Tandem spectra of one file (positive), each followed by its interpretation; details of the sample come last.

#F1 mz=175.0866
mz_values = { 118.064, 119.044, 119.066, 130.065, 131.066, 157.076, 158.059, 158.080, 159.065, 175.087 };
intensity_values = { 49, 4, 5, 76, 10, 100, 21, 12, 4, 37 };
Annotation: Likely formula C10H10N2O ([M+H]+, ion C10H11N2O+). Estimated probability 0.98. Retention 45 s.
Peaks:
118.064 C8H8N+
130.065 C9H8N+
157.076 C10H9N2+
158.059 C10H8NO+
175.087 precursor
Candidates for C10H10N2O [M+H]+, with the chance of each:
33% 2-amino-1-(1H-indol-3-yl)ethanone, NCC(=O)c1c[nH]c2ccccc12
67% something else

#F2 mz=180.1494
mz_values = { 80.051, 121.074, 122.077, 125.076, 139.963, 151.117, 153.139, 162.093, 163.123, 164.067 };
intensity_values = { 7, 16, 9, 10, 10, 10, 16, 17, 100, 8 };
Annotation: Likely formula C10H17N3 ([M+H]+, ion C10H18N3+). Estimated probability 0.91. Retention 46 s.
Peaks:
153.139 C9H17N2+
163.123 C10H15N2+

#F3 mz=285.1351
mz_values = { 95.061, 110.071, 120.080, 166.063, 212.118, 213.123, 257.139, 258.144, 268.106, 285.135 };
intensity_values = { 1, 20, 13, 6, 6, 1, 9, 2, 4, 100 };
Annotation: Ion formula C15H17N4O2+; adduct and structure open. Class: Carboxylic acids and derivatives. Estimated probability 1.00. Retention 47 s.
Peaks:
95.061 C5H7N2+
110.071 C5H8N3+
212.118 C13H14N3+
257.139 C14H17N4O+
268.106 C15H14N3O2+
285.135 precursor
Candidates, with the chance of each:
49% CYCLO(-HIS-PHE), O=C1NC(Cc2cnc[nH]2)C(=O)NC1Cc1ccccc1 as [M+H]+
14% Phe-his, NC(Cc1ccccc1)C(=O)NC(Cc1cnc[nH]1)C(=O)O as [M+H-H2O]+
37% something else

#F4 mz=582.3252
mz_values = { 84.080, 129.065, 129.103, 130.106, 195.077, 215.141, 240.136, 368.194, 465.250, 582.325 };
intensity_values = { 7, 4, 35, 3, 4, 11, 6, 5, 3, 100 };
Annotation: Likely formula C26H43N7O8 ([M+H]+, ion C26H44N7O8+). Estimated probability 0.95. Retention 47 s.
Peaks:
84.080 C5H10N+
129.065 C5H9N2O2+
129.103 C6H13N2O+
195.077 C9H11N2O3+
215.141 C13H17N3+•
368.194 C16H26N5O5+
582.325 precursor

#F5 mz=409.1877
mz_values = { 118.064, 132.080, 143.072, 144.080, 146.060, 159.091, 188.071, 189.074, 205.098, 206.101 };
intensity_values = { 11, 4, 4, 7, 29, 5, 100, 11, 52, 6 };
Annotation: Ion formula C22H25N4O4+; adduct and structure open. Class: Indoles and derivatives. Estimated probability 0.99. Retention 50 s.
Peaks:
118.064 C8H8N+
132.080 C9H10N+
144.080 C10H10N+
146.060 C9H8NO+
159.091 C10H11N2+
188.071 C11H10NO2+
205.098 C11H13N2O2+

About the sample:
Study organism: Homo sapiens
Mass spectrometer: maXis
Study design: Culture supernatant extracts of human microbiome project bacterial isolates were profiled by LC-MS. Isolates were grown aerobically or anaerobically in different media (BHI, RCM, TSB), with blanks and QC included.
Material: culture supernatant
Medium: reinforced clostridial medium
Strain: Clostridium clostridioforme WAL-7855
Setting: anaerobic
Method: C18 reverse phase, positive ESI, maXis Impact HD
Extract: SPE, 100% methanol elution
Project: HMP cultures full set
